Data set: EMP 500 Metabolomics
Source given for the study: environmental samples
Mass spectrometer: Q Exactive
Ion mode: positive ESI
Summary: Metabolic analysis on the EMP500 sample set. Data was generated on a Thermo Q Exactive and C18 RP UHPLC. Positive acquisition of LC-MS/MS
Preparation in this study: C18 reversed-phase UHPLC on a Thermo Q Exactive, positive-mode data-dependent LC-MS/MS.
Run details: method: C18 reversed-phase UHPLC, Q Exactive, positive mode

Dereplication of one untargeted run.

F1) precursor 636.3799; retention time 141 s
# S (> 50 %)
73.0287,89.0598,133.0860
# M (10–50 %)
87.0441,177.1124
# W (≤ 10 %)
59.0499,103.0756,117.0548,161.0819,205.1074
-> Ion C27H58NO15+, likely [M+NH4]+ of C27H54O15; structure open. (p = 0.98).
Peaks:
  59.0499 C3H7O+
  73.0287 C3H5O2+
  87.0441 C4H7O2+
  89.0598 C4H9O2+
  103.0756 C5H11O2+
  117.0548 C5H9O3+
  133.0860 C6H13O3+
  161.0819 C7H13O4+
  177.1124 C8H17O4+
  205.1074 C9H17O5+
Candidates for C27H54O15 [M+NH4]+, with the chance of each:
  O=C(O)CCOCCOCCOCCOCCOCCOCCOCCOCCOCCOCCOCCOCCO (16%)
  O=COCCOCCOCCOCCOCCOCCOCCOCCOCCOCCOCCOCCOCCO (in silico) (11%)
  COC(=O)COCCOCCOCCOCCOCCOCCOCCOCCOCCOCCOCCOCCO (7%)
  something else (66%)

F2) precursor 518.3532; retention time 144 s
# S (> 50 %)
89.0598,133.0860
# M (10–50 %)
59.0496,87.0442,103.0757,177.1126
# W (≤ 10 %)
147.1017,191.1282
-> Ion C23H52NO11+, likely [M+NH4]+ of C23H48O11; structure open. (p = 0.97).
Peaks:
  59.0496 C3H7O+
  87.0442 C4H7O2+
  89.0598 C4H9O2+
  103.0757 C5H11O2+
  133.0860 C6H13O3+
  147.1017 C7H15O3+
  177.1126 C8H17O4+
  191.1282 C9H19O4+

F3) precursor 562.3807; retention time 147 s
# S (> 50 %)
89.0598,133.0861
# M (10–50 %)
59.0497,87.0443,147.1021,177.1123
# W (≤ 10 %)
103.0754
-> Ion C25H56NO12+, likely [M+NH4]+ of C25H52O12; structure open. (p = 0.99).
Peaks:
  59.0497 C3H7O+
  87.0443 C4H7O2+
  89.0598 C4H9O2+
  103.0754 C5H11O2+
  133.0861 C6H13O3+
  147.1021 C7H15O3+
  177.1123 C8H17O4+
Candidates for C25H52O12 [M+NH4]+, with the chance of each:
  CC(C)OCCOCCOCCOCCOCCOCCOCCOCCOCCOCCOCCO (6%)
  CCOCCOCCOCCOCCOCCOCCOCCOCCOCCOCCOCCOC (5%)
  CC(COCCOCCOCCOCCOCCO)OCC(C)OCC(C)OCCOCCOCCO (in silico) (4%)
  something else (85%)

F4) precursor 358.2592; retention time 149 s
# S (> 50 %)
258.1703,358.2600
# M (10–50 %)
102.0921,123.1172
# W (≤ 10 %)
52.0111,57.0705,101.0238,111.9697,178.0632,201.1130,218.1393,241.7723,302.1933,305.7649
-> Ion C19H36NO5+, likely [M+H]+ of C19H35NO5; structure open. (p = 0.92).
Peaks:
  57.0705 C4H9+
  101.0238 C4H5O3+
  102.0921 C5H12NO+
  123.1172 C9H15+
  201.1130 C10H17O4+
  218.1393 C10H20NO4+
  258.1703 C13H24NO4+
  358.2600 C19H36NO5+ precursor
Candidates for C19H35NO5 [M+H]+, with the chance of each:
  CCC(CC)(C(=O)OC)C(=O)OCCN1C(C)(C)CC(O)CC1(C)C (16%)
  CCCCOC(=O)CCC(=O)OCCN1C(C)(C)CC(O)CC1(C)C (in silico) (13%)
  something else (71%)

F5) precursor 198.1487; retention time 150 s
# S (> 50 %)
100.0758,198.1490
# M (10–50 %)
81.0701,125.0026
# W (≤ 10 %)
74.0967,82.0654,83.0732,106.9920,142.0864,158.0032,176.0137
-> Ion formula C11H20NO2+; adduct and structure open. (p = 0.95).
Peaks:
  74.0967 C4H12N+
  81.0701 C6H9+
  82.0654 C5H8N+
  100.0758 C5H10NO+
  142.0864 C7H12NO2+
  198.1490 C11H20NO2+ precursor

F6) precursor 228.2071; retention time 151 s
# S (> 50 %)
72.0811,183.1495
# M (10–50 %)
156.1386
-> Ion formula C12H26N3O+; adduct and structure open. (p = 0.92).
Peaks:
  72.0811 C4H10N+
  156.1386 C9H18NO+
  183.1495 C10H19N2O+

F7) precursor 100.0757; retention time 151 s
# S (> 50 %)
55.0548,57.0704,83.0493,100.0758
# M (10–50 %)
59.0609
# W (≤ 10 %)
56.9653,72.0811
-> Ion formula C5H10NO+; adduct and structure open. (p = 1.00).
Peaks:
  55.0548 C4H7+
  57.0704 C4H9+
  72.0811 C4H10N+
  83.0493 C5H7O+
  100.0758 C5H10NO+ precursor

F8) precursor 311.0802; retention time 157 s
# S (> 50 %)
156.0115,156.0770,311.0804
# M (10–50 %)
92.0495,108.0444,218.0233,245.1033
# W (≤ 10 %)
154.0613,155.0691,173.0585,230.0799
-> C12H14N4O4S, seen as [M+H]+. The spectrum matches Sulfadimethoxine, COc1cc(NS(=O)(=O)c2ccc(N)cc2)nc(OC)n1 (MSI level 2). The isomer Sulfadoxine (COc1ncnc(NS(=O)(=O)c2ccc(N)cc2)c1OC) fits about as well.
Peaks:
  92.0495 C6H6N+
  108.0444 C6H6NO+
  154.0613 C6H8N3O2+
  156.0115 C6H6NO2S+
  156.0770 C6H10N3O2+
  218.0233 C6H8N3O4S+
  245.1033 C12H13N4O2+
  311.0804 C12H15N4O4S+ precursor

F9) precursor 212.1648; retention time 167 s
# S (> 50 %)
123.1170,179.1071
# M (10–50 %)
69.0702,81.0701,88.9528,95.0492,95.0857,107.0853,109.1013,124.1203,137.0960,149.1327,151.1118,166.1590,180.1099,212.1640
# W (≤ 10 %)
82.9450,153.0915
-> Ion formula C12H22NO2+; adduct and structure open. (p = 0.98).
Peaks:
  69.0702 C5H9+
  81.0701 C6H9+
  95.0492 C6H7O+
  95.0857 C7H11+
  107.0853 C8H11+
  109.1013 C8H13+
  123.1170 C9H15+
  137.0960 C9H13O+
  149.1327 C11H17+
  151.1118 C10H15O+
  153.0915 C9H13O2+
  166.1590 C11H20N+
  212.1640 C12H22NO2+ precursor

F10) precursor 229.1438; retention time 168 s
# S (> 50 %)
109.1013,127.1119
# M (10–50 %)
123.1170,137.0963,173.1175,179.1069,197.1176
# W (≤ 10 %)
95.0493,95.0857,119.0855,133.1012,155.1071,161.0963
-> Ion C12H21O4+, likely [M+H]+ of C12H20O4; structure open. (p = 0.99).
Peaks:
  95.0493 C6H7O+
  95.0857 C7H11+
  109.1013 C8H13+
  119.0855 C9H11+
  123.1170 C9H15+
  127.1119 C8H15O+
  133.1012 C10H13+
  137.0963 C9H13O+
  155.1071 C9H15O2+
  161.0963 C11H13O+
  173.1175 C9H17O3+
  179.1069 C11H15O2+
  197.1176 C11H17O3+

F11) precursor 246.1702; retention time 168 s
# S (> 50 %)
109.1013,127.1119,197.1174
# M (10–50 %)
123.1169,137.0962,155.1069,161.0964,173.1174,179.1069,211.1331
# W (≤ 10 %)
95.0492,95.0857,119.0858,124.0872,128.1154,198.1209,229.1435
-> Ion formula C12H24NO4+; adduct and structure open. (p = 1.00).
Peaks:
  95.0492 C6H7O+
  95.0857 C7H11+
  109.1013 C8H13+
  119.0858 C9H11+
  123.1169 C9H15+
  127.1119 C8H15O+
  137.0962 C9H13O+
  155.1069 C9H15O2+
  161.0964 C11H13O+
  173.1174 C9H17O3+
  179.1069 C11H15O2+
  197.1174 C11H17O3+
  211.1331 C12H19O3+
  229.1435 C12H21O4+

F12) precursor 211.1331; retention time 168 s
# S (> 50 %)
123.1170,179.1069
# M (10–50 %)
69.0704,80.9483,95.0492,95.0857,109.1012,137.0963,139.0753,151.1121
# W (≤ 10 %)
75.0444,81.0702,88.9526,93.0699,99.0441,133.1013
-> Ion formula C12H19O3+; adduct and structure open. (p = 1.00).
Peaks:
  69.0704 C5H9+
  75.0444 C3H7O2+
  81.0702 C6H9+
  93.0699 C7H9+
  95.0492 C6H7O+
  95.0857 C7H11+
  99.0441 C5H7O2+
  109.1012 C8H13+
  123.1170 C9H15+
  133.1013 C10H13+
  137.0963 C9H13O+
  139.0753 C8H11O2+
  151.1121 C10H15O+
  179.1069 C11H15O2+

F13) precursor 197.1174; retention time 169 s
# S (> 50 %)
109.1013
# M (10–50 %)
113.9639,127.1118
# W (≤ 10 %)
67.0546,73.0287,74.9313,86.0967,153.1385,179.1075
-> Ion formula C11H17O3+; adduct and structure open. (p = 0.98).
Peaks:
  67.0546 C5H7+
  73.0287 C3H5O2+
  109.1013 C8H13+
  127.1118 C8H15O+
  179.1075 C11H15O2+

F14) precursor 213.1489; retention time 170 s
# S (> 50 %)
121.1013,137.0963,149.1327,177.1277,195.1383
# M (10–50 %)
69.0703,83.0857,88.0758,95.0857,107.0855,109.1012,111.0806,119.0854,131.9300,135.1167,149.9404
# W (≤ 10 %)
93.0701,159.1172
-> Ion formula C12H21O3+; adduct and structure open. (p = 1.00).
Peaks:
  69.0703 C5H9+
  83.0857 C6H11+
  93.0701 C7H9+
  95.0857 C7H11+
  107.0855 C8H11+
  109.1012 C8H13+
  111.0806 C7H11O+
  119.0854 C9H11+
  121.1013 C9H13+
  135.1167 C10H15+
  137.0963 C9H13O+
  149.1327 C11H17+
  159.1172 C12H15+
  177.1277 C12H17O+
  195.1383 C12H19O2+

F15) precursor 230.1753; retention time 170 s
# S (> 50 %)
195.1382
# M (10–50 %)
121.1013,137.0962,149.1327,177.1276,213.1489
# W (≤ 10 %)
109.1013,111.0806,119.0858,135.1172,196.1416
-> Ion C12H24NO3+, likely [M+NH4]+ of C12H20O3; structure open. (p = 0.97).
Peaks:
  109.1013 C8H13+
  111.0806 C7H11O+
  119.0858 C9H11+
  121.1013 C9H13+
  135.1172 C10H15+
  137.0962 C9H13O+
  149.1327 C11H17+
  177.1276 C12H17O+
  195.1382 C12H19O2+
  213.1489 C12H21O3+

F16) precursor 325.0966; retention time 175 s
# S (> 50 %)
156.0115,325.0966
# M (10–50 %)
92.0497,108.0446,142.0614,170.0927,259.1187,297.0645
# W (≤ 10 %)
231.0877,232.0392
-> Ion C13H17N4O4S+, likely [M+H]+ of C13H16N4O4S; structure open. (p = 1.00).
Peaks:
  92.0497 C6H6N+
  108.0446 C6H6NO+
  142.0614 C5H8N3O2+
  156.0115 C6H6NO2S+
  170.0927 C7H12N3O2+
  231.0877 C11H11N4O2+
  232.0392 C7H10N3O4S+
  259.1187 C13H15N4O2+
  297.0645 C11H13N4O4S+
  325.0966 C13H17N4O4S+ precursor
Candidates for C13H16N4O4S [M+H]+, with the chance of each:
  CCOc1nc(NS(=O)(=O)c2ccc(N)cc2)cc(OC)n1 (in silico) (9%)
  CCOc1cc(NS(=O)(=O)c2ccc(N)cc2)nc(OC)n1 (in silico) (5%)
  CCOc1cc(OC)nc(NS(=O)(=O)c2ccc(N)cc2)n1 (in silico) (3%)
  something else (83%)

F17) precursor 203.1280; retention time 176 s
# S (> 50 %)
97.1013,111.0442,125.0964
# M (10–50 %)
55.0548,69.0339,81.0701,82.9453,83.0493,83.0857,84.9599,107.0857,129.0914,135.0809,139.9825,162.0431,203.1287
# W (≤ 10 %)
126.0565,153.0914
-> Ion C10H19O4+, likely [M+H]+ of C10H18O4; structure open. (p = 0.96).
Peaks:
  55.0548 C4H7+
  69.0339 C4H5O+
  81.0701 C6H9+
  83.0493 C5H7O+
  83.0857 C6H11+
  97.1013 C7H13+
  107.0857 C8H11+
  111.0442 C6H7O2+
  125.0964 C8H13O+
  129.0914 C7H13O2+
  135.0809 C9H11O+
  153.0914 C9H13O2+
  203.1287 C10H19O4+ precursor

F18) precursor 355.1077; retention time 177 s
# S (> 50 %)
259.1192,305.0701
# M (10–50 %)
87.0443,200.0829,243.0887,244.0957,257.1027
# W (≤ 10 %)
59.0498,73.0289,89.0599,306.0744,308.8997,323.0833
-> Ion C14H19N4O5S+, likely [M+H]+ of C14H18N4O5S; structure open. (p = 0.95).
Peaks:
  59.0498 C3H7O+
  73.0289 C3H5O2+
  87.0443 C4H7O2+
  89.0599 C4H9O2+
  244.0957 C12H12N4O2+•
  257.1027 C13H13N4O2+
  259.1192 C13H15N4O2+
  305.0701 C13H13N4O3S+

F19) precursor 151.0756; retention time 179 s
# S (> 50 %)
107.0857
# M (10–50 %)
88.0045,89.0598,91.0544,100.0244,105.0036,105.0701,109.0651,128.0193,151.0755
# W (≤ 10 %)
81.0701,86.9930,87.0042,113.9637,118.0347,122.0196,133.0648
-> Ion C9H11O2+, likely [M+H]+ of C9H10O2; structure open. (p = 0.98).
Peaks:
  81.0701 C6H9+
  91.0544 C7H7+
  105.0701 C8H9+
  107.0857 C8H11+
  109.0651 C7H9O+
  133.0648 C9H9O+
  151.0755 C9H11O2+ precursor

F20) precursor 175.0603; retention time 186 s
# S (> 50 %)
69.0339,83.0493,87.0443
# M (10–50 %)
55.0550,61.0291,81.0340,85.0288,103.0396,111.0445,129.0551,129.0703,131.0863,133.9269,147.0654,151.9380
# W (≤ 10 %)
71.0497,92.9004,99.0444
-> Ion formula C7H11O5+; adduct and structure open. (p = 1.00).
Peaks:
  55.0550 C4H7+
  61.0291 C2H5O2+
  69.0339 C4H5O+
  71.0497 C4H7O+
  81.0340 C5H5O+
  83.0493 C5H7O+
  85.0288 C4H5O2+
  87.0443 C4H7O2+
  99.0444 C5H7O2+
  103.0396 C4H7O3+
  111.0445 C6H7O2+
  129.0551 C6H9O3+
  147.0654 C6H11O4+

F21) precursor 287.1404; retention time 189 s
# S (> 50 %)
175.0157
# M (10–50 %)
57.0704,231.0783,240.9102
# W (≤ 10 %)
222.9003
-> Ion C14H24O4P+, likely [M+H]+ of C14H23O4P; structure open. (p = 0.99).
Peaks:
  57.0704 C4H9+
  175.0157 C6H8O4P+
  231.0783 C10H16O4P+
Candidates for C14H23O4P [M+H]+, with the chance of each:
  (2,4-ditert-butylphenyl) dihydrogen phosphate, CC(C)(C)c1ccc(OP(=O)(O)O)c(C(C)(C)C)c1 (30%)
  (3,5-ditert-butylphenyl) dihydrogen phosphate, CC(C)(C)c1cc(OP(=O)(O)O)cc(C(C)(C)C)c1 (20%)
  something else (50%)

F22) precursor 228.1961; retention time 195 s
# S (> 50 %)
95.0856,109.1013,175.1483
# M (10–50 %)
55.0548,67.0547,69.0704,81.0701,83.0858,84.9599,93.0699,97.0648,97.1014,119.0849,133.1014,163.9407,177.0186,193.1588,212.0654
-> Ion formula C13H26NO2+; adduct and structure open. (p = 1.00).
Peaks:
  55.0548 C4H7+
  67.0547 C5H7+
  69.0704 C5H9+
  81.0701 C6H9+
  83.0858 C6H11+
  93.0699 C7H9+
  95.0856 C7H11+
  97.0648 C6H9O+
  97.1014 C7H13+
  109.1013 C8H13+
  119.0849 C9H11+
  133.1014 C10H13+
  175.1483 C13H19+
  193.1588 C13H21O+

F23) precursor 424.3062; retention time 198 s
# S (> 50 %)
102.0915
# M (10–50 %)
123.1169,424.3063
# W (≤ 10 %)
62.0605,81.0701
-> Ion formula C24H42NO5+; adduct and structure open. (p = 0.99).
Peaks:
  62.0605 C2H8NO+
  81.0701 C6H9+
  102.0915 C5H12NO+
  123.1169 C9H15+
  424.3063 C24H42NO5+ precursor

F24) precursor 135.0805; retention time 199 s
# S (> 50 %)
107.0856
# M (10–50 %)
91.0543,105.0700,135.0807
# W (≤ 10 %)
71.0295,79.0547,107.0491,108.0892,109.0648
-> Ion formula C9H11O+; adduct and structure open. (p = 1.00).
Peaks:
  79.0547 C6H7+
  91.0543 C7H7+
  105.0700 C8H9+
  107.0491 C7H7O+
  107.0856 C8H11+
  109.0648 C7H9O+
  135.0807 C9H11O+ precursor

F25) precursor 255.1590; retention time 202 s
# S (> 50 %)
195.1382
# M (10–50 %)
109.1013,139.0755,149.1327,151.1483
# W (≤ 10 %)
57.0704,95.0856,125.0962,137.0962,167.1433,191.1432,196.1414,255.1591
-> Ion formula C14H23O4+; adduct and structure open. (p = 0.99).
Peaks:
  57.0704 C4H9+
  95.0856 C7H11+
  109.1013 C8H13+
  125.0962 C8H13O+
  137.0962 C9H13O+
  139.0755 C8H11O2+
  149.1327 C11H17+
  151.1483 C11H19+
  167.1433 C11H19O+
  191.1432 C13H19O+
  195.1382 C12H19O2+
  255.1591 C14H23O4+ precursor

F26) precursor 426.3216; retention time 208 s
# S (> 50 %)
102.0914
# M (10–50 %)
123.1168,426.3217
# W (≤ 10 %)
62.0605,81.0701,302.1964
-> Ion formula probably C24H44NO5+. (p = 0.81).
Peaks:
  62.0605 C2H8NO+
  81.0701 C6H9+
  102.0914 C5H12NO+
  123.1168 C9H15+
  302.1964 C15H28NO5+
  426.3217 C24H44NO5+ precursor

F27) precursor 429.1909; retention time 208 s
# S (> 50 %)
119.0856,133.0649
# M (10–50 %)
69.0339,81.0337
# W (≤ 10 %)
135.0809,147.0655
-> Ion formula C24H29O7+; adduct and structure open. (p = 0.94).
Peaks:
  69.0339 C4H5O+
  81.0337 C5H5O+
  119.0856 C9H11+
  133.0649 C9H9O+
  135.0809 C9H11O+
  147.0655 C6H11O4+

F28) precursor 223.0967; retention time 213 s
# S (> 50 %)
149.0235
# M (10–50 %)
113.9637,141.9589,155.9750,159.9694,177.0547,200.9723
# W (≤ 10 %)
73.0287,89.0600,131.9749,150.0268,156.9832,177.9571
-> C12H14O4, seen as [M+H]+; assigned to Diethyl phthalate, CCOC(=O)c1ccccc1C(=O)OCC. Class: Benzene and substituted derivatives. (p = 0.93).
Peaks:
  73.0287 C3H5O2+
  89.0600 C4H9O2+
  149.0235 C8H5O3+
  177.0547 C10H9O3+
Candidates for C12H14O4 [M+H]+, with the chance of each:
  Diethyl phthalate, CCOC(=O)c1ccccc1C(=O)OCC (93%)
  something else (7%)

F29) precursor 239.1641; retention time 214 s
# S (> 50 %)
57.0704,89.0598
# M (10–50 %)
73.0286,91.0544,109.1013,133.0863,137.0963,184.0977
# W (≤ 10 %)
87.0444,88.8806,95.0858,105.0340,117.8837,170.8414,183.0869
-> Ion C14H23O3+, likely [M+H]+ of C14H22O3; structure open. (p = 0.90).
Peaks:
  57.0704 C4H9+
  73.0286 C3H5O2+
  87.0444 C4H7O2+
  91.0544 C7H7+
  95.0858 C7H11+
  105.0340 C7H5O+
  109.1013 C8H13+
  137.0963 C9H13O+
